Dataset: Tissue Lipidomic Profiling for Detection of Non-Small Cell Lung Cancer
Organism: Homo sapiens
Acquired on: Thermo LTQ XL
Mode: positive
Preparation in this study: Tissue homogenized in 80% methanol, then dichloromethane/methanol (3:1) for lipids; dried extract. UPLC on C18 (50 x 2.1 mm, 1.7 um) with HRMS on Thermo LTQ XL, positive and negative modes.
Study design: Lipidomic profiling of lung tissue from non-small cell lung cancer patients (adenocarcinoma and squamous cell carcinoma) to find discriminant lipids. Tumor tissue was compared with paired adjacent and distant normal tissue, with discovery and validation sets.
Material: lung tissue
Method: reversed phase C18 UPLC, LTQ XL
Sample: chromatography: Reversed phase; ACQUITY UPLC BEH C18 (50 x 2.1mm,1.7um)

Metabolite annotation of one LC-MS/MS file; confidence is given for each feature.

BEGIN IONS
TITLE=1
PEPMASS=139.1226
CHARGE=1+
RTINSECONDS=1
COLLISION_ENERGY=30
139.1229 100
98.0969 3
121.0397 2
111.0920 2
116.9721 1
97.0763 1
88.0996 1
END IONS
The ion is C8H15N2+.
Fragment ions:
139.1229 = C8H15N2+ (precursor)
111.0920 = C6H11N2+ (loss of C2H4)
98.0969 = C6H12N+ (loss of C2H3N)
97.0763 = C5H9N2+ (loss of C3H6)

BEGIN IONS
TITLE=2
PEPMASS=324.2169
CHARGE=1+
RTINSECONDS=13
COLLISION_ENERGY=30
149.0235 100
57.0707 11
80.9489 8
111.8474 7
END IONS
The ion is C18H30NO4+.
Fragment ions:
149.0235 = C8H5O3+ (loss of C10H25NO)
57.0707 = C4H9+

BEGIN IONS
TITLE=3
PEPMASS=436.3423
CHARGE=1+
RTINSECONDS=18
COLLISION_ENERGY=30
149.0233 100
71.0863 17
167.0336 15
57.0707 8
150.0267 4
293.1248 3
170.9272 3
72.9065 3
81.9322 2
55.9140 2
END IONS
Unassigned.
